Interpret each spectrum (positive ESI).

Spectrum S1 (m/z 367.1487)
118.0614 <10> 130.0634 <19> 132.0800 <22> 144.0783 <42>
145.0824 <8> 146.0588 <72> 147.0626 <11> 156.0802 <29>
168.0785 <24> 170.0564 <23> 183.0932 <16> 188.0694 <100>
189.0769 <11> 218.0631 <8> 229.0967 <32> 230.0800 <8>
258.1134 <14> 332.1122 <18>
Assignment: [M+H]+ of C17H22N2O7. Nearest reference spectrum 1-beta-D-Glucopyranosyl-L-tryptophan, NC(Cc1cn(C2OC(CO)C(O)C(O)C2O)c2ccccc12)C(=O)O; the fit is partial, so an isomer is as likely. Elutes at 0.8 min.
Fragment ions: 332.1122 C17H18NO6+ (H2O + NH3 lost); 230.0800 C13H12NO3+; 229.0967 C13H13N2O2+; 188.0694 C11H10NO2+; 170.0564 C8H10O4+•; 156.0802 C11H10N+; 146.0588 C9H8NO+; 132.0800 C9H10N+

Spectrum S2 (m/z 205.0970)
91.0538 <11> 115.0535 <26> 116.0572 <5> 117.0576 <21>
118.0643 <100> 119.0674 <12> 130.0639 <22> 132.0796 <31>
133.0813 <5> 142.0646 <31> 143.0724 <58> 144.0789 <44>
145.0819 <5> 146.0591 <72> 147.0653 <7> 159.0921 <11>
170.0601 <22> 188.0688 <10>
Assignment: Level 2: Tryptophan | C11H12N2O2 | [M+H]+ | NC(Cc1c[nH]c2ccccc12)C(=O)O. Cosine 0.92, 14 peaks. Elutes at 0.8 min.
Fragment ions: 188.0688 C11H10NO2+ (NH3 lost); 170.0601 C11H8NO+ (H2O + NH3 lost); 146.0591 C9H8NO+ (C2H5NO lost); 143.0724 C10H9N+•; 142.0646 C10H8N+ (CH5NO2 lost); 132.0796 C9H10N+ (piece *Cc1c[nH]c2ccccc12); 130.0639 C9H8N+ indolylmethyl (quinolinium); 118.0643 C8H8N+ (piece *c1c[nH]c2ccccc12); 117.0576 C8H7N+•; 115.0535 C9H7+ (C2H6N2O2 lost); 91.0538 C7H7+

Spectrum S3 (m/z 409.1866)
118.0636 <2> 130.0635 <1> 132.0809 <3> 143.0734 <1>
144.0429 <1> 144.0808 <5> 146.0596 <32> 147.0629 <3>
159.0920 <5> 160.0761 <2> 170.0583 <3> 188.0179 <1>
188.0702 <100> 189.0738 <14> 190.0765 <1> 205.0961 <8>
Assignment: Ion formula C22H25N4O4+; adduct and structure open. Class: Indoles and derivatives. Estimated probability 0.99. Elutes at 0.9 min.
Fragment ions: 205.0961 C11H13N2O2+; 188.0702 C11H10NO2+; 159.0920 C10H11N2+; 146.0596 C9H8NO+; 144.0808 C10H10N+
Ranked candidates for C11H12N2O2 [2M+H]+: Tryptophan, NC(Cc1c[nH]c2ccccc12)C(=O)O: 0.30; none of these: 0.70

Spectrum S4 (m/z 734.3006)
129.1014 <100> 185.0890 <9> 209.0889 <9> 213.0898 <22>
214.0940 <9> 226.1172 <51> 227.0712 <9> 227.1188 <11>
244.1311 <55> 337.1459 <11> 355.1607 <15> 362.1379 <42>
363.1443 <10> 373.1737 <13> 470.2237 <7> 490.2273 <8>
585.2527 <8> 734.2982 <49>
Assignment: Likely formula C29H47N7O13S ([M+H]+, ion C29H48N7O13S+). Estimated probability 0.93. Elutes at 1.4 min.
Fragment ions: 734.2982 C29H48N7O13S+ precursor; 244.1311 C15H18NO2+; 226.1172 C10H16N3O3+; 129.1014 C6H13N2O+

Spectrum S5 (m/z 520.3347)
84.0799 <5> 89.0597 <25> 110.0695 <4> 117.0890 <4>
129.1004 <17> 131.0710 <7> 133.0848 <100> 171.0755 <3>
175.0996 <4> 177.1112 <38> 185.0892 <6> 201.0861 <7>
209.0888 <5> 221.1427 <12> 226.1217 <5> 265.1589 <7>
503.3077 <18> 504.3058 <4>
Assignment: [M+NH4]+ of C22H46O12: undecaethylene glycol, OCCOCCOCCOCCOCCOCCOCCOCCOCCOCCOCCO. Class: Organooxygen compounds. Estimated probability 0.92. Elutes at 3.2 min.
Fragment ions: 265.1589 C19H21O+; 226.1217 C15H16NO+; 177.1112 C8H17O4+ (piece *CCOCCOCCOCCO); 133.0848 C6H13O3+ (piece *CCOCCOCCO); 89.0597 C4H9O2+ (piece *CCOCCO)
Ranked candidates for C22H46O12 [M+NH4]+: undecaethylene glycol, OCCOCCOCCOCCOCCOCCOCCOCCOCCOCCOCCO: 0.92; none of these: 0.08

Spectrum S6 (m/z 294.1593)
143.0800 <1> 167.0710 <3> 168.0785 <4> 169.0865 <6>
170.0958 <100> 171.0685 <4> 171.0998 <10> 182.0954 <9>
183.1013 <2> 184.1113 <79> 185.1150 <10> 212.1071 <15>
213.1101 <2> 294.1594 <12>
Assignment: [M+H]+, C18H19N3O, n1ccn(CC2CCc3c(c4ccccc4n3C)C2=O)c1C, ondansetron [level 2]. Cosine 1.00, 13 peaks. Elutes at 3.4 min.
Fragment ions: 294.1594 C18H20N3O+ precursor; 212.1071 C14H14NO+ (piece *CC1CCc2c(c3ccccc3n2C)C1=O); 184.1113 C13H14N+; 182.0954 C13H12N+; 170.0958 C12H12N+

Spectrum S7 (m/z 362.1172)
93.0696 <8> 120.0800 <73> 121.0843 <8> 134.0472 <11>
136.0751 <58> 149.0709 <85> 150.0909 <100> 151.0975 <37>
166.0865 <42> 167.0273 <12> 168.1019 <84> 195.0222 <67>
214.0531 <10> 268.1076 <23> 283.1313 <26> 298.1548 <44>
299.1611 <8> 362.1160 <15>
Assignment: [M+H]+ of C17H19N3O4S. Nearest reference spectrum Omeprazole sulfone, c1(S(=O)(=O)Cc2ncc(C)c(OC)c2C)nc2cc(OC)ccc2[nH]1; the fit is partial, so an isomer is as likely. Elutes at 3.9 min.
Fragment ions: 362.1160 C17H20N3O4S+ precursor; 298.1548 C17H20N3O2+ (O2S lost); 283.1313 C16H17N3O2+•; 214.0531 C9H12NO3S+; 168.1019 C9H14NO2+; 166.0865 C9H12NO2+; 151.0975 C9H13NO+•; 150.0909 C9H12NO+; 149.0709 C8H9N2O+; 136.0751 C8H10NO+; 134.0472 C7H6N2O+•; 120.0800 C8H10N+; 93.0696 C7H9+

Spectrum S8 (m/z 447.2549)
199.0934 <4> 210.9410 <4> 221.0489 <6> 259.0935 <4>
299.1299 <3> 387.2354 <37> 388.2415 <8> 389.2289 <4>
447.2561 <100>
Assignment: Unknown. Elutes at 4.3 min.

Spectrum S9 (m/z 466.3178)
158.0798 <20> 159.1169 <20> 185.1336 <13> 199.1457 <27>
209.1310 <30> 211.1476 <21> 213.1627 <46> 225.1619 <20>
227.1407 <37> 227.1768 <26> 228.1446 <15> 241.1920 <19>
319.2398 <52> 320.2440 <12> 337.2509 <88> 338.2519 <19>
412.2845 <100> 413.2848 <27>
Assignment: Tentative: glycocholic acid (C26H43NO6, [M+H]+), CC(CCC(=O)NCC(=O)O)C1CCC2C3C(O)CC4CC(O)CCC4(C)C3CC(O)C12C, or a close isomer. Elutes at 4.8 min.
Fragment ions: 412.2845 C26H38NO3+ (3 H2O lost); 337.2509 C24H33O+; 319.2398 C24H31+; 227.1407 C16H19O+; 225.1619 C17H21+; 213.1627 C16H21+; 211.1476 C16H19+; 209.1310 C16H17+; 159.1169 C12H15+; 158.0798 C7H12NO3+

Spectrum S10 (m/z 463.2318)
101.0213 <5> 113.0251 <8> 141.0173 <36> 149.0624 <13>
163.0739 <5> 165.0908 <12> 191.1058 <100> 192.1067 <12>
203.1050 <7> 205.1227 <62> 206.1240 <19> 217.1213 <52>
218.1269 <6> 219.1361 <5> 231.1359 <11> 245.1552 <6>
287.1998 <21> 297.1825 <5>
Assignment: Ion formula C25H35O8+; adduct and structure open. Estimated probability 0.98. Elutes at 5.4 min.
Fragment ions: 297.1825 C20H25O2+; 287.1998 C19H27O2+; 231.1359 C15H19O2+; 219.1361 C14H19O2+; 217.1213 C14H17O2+; 205.1227 C13H17O2+; 203.1050 C13H15O2+; 191.1058 C12H15O2+; 165.0908 C10H13O2+; 163.0739 C10H11O2+; 141.0173 C6H5O4+

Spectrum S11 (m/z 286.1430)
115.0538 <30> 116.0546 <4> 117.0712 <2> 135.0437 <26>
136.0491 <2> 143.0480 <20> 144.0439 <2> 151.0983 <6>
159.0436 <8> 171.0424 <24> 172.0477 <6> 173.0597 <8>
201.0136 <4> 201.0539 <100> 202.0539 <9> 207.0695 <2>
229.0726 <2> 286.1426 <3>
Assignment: Level 2: Piperine | C17H19NO3 | [M+H]+ | C(=O)(C=CC=Cc1ccc2c(c1)OCO2)N1CCCCC1. Belongs to Alkaloids and derivatives. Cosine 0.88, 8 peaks. Elutes at 5.6 min.
Fragment ions: 286.1426 C17H20NO3+ precursor; 201.0539 C12H9O3+ (piece *C(=O)C=CC=Cc1ccc2c(c1)OCO2); 173.0597 C11H9O2+ (piece *C=CC=Cc1ccc2c(c1)OCO2); 171.0424 C11H7O2+; 159.0436 C10H7O2+; 143.0480 C10H7O+; 135.0437 C8H7O2+; 115.0538 C9H7+

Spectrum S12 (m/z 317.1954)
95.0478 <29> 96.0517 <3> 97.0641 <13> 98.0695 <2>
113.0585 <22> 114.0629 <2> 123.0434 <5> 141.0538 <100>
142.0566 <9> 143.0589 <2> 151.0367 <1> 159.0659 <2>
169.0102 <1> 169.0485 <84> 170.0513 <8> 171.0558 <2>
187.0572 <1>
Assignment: Likely formula C16H28O6 ([M+H]+, ion C16H29O6+). Estimated probability 0.98. Elutes at 5.8 min.
Fragment ions: 169.0485 C8H9O4+; 141.0538 C7H9O3+; 123.0434 C7H7O2+; 113.0585 C6H9O2+; 97.0641 C6H9O+; 95.0478 C6H7O+

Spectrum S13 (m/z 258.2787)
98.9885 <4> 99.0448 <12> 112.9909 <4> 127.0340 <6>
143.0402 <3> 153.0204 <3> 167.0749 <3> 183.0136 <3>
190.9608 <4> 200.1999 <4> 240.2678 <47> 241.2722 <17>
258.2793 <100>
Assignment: Ion formula C16H36NO+; adduct and structure open. Estimated probability 0.91. Elutes at 6.2 min.
Fragment ions: 258.2793 C16H36NO+ precursor; 240.2678 C16H34N+ (H2O lost); 200.1999 C12H26NO+ (C4H10 lost)

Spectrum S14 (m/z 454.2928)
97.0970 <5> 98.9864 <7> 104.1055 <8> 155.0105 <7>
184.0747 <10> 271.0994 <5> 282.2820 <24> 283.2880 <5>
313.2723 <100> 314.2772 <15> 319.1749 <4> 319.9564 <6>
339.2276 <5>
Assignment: Ion formula C21H45NO7P+; adduct and structure open. Class: Glycerophospholipids. Estimated probability 1.00. Elutes at 6.4 min.
Fragment ions: 339.2276 C16H36O5P+; 313.2723 C19H37O3+; 184.0747 C12H10NO+; 155.0105 C3H8O5P+; 104.1055 C5H14NO+

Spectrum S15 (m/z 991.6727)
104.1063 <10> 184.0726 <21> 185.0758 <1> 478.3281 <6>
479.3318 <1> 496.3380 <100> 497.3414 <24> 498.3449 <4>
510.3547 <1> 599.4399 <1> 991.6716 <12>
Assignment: Ion formula C48H101N2O14P2+; adduct and structure open. Estimated probability 0.98. Elutes at 6.6 min.
Fragment ions: 991.6716 C48H101N2O14P2+ precursor; 184.0726 C5H15NO4P+; 104.1063 C5H14NO+

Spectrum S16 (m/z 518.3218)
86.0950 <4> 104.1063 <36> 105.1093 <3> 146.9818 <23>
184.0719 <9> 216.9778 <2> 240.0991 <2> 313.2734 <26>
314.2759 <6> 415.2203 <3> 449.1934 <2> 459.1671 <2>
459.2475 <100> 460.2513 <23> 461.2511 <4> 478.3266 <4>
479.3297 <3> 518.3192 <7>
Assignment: Tentative: LPC 16:0 (C24H50NO7P, [M+Na]+). (lysophosphatidylcholine). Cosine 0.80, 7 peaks. Elutes at 6.6 min.
Fragment ions: 518.3192 C24H50NNaO7P+ precursor; 459.2475 C21H41NaO7P+ (C3H9N lost); 415.2203 C19H37NaO6P+; 313.2734 C19H37O3+; 146.9818 C2H5NaO4P+; 104.1063 C5H14NO+; 86.0950 C5H12N+

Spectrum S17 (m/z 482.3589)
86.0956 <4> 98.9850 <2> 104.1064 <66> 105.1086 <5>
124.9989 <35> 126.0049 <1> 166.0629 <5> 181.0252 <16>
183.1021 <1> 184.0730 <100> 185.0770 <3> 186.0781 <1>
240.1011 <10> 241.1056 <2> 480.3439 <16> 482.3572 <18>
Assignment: Level 3: C24H52NO6P | [M+H]+ | LPC O-16:0 or isomer. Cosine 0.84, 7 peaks. Elutes at 6.8 min.
Fragment ions: 482.3572 C24H53NO6P+ precursor; 184.0730 C5H15NO4P+; 181.0252 C5H10O5P+; 124.9989 C2H6O4P+; 104.1064 C5H14NO+

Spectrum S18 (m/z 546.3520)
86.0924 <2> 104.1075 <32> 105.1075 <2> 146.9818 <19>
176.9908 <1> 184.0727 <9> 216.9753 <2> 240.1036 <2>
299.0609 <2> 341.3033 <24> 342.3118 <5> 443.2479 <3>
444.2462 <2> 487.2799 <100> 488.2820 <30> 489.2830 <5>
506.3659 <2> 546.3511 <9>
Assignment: [M+Na]+ of C26H54NO7P. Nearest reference: LPC 18:0; the fit is partial. Branching and the place of the chain on the backbone are not determined. Compound class: lysophosphatidylcholine. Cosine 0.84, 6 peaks. Elutes at 7.2 min.
Fragment ions: 546.3511 C26H54NNaO7P+ precursor; 487.2799 C23H45NaO7P+ (C3H9N lost); 341.3033 C21H41O3+; 146.9818 C2H5NaO4P+; 104.1075 C5H14NO+

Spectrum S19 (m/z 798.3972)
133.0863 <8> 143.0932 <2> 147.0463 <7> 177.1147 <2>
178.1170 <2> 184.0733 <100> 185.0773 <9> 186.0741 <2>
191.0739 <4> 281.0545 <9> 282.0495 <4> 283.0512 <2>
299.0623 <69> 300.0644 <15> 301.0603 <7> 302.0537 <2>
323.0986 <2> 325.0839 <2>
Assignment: Unassigned. Elutes at 7.4 min.

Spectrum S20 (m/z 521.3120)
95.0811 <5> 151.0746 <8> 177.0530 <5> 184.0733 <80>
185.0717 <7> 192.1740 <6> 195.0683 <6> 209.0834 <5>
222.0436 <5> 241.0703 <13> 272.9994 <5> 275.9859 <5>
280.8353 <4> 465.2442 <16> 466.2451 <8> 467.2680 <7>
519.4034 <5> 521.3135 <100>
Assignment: No annotation. Elutes at 8.4 min.

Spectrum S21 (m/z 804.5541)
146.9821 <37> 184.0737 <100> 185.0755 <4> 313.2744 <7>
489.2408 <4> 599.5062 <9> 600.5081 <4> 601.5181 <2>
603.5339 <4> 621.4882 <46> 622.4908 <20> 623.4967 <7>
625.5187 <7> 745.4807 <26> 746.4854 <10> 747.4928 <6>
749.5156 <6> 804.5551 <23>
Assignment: Ion formula C44H80NNaO8P+; adduct and structure open. Class: Glycerophospholipids. Estimated probability 0.98. Elutes at 8.8 min.
Fragment ions: 747.4928 C41H73NaO8P+ (C3H7N lost); 625.5187 C41H69O4+; 621.4882 C41H65O4+; 184.0737 C12H10NO+; 146.9821 C2H5NaO4P+

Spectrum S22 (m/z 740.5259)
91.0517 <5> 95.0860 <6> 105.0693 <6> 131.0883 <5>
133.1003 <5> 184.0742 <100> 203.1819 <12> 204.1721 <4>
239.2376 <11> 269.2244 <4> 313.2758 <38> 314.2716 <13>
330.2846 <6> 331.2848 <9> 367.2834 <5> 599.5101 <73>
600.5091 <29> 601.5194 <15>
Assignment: Ion formula C41H75NO8P+; adduct and structure open. Estimated probability 1.00. Elutes at 9.2 min.
Fragment ions: 601.5194 C39H69O4+; 600.5091 C35H71NO4P+; 367.2834 C22H39O4+; 313.2758 C22H35N+•; 269.2244 C20H29+; 184.0742 C12H10NO+; 133.1003 C10H13+; 105.0693 C8H9+; 95.0860 C7H11+

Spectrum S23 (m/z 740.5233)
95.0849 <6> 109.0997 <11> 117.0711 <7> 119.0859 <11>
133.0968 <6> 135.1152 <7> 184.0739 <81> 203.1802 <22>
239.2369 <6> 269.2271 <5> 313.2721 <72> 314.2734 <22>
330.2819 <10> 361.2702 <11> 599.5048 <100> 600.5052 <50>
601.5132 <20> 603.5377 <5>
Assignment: Ion formula C41H75NO8P+; adduct and structure open. Estimated probability 1.00. Elutes at 9.2 min.
Fragment ions: 601.5132 C39H69O4+; 361.2702 C23H37O3+; 313.2721 C19H37O3+; 239.2369 C16H31O+; 184.0739 C12H10NO+; 135.1152 C10H15+; 119.0859 C9H11+; 109.0997 C8H13+; 95.0849 C7H11+

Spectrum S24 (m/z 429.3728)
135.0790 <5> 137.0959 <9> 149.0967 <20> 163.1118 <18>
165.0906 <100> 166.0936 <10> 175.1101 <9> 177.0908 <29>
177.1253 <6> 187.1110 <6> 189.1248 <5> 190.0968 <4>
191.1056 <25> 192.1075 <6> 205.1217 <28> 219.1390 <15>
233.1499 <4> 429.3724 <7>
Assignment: Ion formula C29H49O2+; adduct and structure open. Estimated probability 0.99. Elutes at 9.9 min.
Fragment ions: 429.3724 C29H49O2+ precursor; 205.1217 C13H17O2+; 191.1056 C12H15O2+; 187.1110 C13H15O+; 177.0908 C11H13O2+; 175.1101 C12H15O+; 165.0906 C10H13O2+; 163.1118 C11H15O+; 137.0959 C9H13O+; 135.0790 C9H11O+
Ranked candidates: Cc1c(C)c2c(c(C)c1O)C=CC(C)(CCCC(C)CCCC(C)CCCC(C)C)O2 as [M+H]+: 0.12; Tocopherylquinone, CC1=C(C)C(=O)C(CCC(C)(O)CCCC(C)CCCC(C)CCCC(C)C)=C(C)C1=O as [M+H-H2O]+: 0.09; Cc1c(C)c2c(c(C)c1O)CCC(C)(CCCC(C)CCCC(C)CCCC(C)(C)O)O2 as [M+H-H2O]+: 0.04; 13-hydroxy-alpha-tocopherol, Cc1c(C)c2c(c(C)c1O)CCC(C)(CCCC(C)CCCC(C)CCCC(C)CO)O2 as [M+H-H2O]+: 0.03; none of these: 0.72

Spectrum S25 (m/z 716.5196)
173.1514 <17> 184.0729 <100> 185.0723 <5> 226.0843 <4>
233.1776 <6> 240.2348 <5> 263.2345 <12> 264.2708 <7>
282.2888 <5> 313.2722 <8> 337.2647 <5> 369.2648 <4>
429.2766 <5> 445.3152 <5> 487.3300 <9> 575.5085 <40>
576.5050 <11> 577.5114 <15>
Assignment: Ion formula C39H75NO8P+; adduct and structure open. Class: Glycerophospholipids. Estimated probability 1.00. Elutes at 9.9 min.
Fragment ions: 576.5050 C37H68O4+•; 429.2766 C23H42O5P+; 313.2722 C19H37O3+; 263.2345 C18H31O+; 184.0729 C5H15NO4P+

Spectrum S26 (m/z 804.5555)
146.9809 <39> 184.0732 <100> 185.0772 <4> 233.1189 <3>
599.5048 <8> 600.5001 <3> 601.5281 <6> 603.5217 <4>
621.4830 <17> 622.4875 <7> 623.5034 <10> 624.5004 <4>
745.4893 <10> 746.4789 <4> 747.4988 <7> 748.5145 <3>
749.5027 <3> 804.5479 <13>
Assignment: [M+H]+ of PC 38:7, C46H78NO8P. Estimated probability 0.90. Elutes at 10.1 min.
Fragment ions: 804.5479 C46H79NO8P+ precursor; 184.0732 C5H15NO4P+

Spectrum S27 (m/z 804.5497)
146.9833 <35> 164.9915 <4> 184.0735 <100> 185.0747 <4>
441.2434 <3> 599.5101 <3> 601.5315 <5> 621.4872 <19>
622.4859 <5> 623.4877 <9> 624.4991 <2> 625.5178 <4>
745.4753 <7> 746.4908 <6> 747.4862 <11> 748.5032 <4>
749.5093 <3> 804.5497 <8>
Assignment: [M+H]+ of PC 38:7, C46H78NO8P. Estimated probability 0.92. Elutes at 10.1 min.
Fragment ions: 804.5497 C46H79NO8P+ precursor; 745.4753 C43H70O8P+ (C3H9N lost); 621.4872 C41H65O4+; 184.0735 C5H15NO4P+; 146.9833 C4H4O4P+

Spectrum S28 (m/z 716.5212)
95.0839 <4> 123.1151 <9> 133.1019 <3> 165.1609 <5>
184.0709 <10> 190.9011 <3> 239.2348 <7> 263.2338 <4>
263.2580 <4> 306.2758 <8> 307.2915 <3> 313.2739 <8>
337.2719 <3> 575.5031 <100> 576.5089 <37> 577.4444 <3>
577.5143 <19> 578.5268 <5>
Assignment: Ion formula C39H75NO8P+; adduct and structure open. Class: Glycerophospholipids. Estimated probability 1.00. Elutes at 12.1 min.
Fragment ions: 577.5143 C37H69O4+; 575.5031 C37H67O4+; 313.2739 C19H37O3+; 306.2758 C20H36NO+; 239.2348 C16H31O+

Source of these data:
Organism: Homo sapiens
Mass spectrometer: maXis
This injection: material: plasma
Project: S aureus infection biomarkers
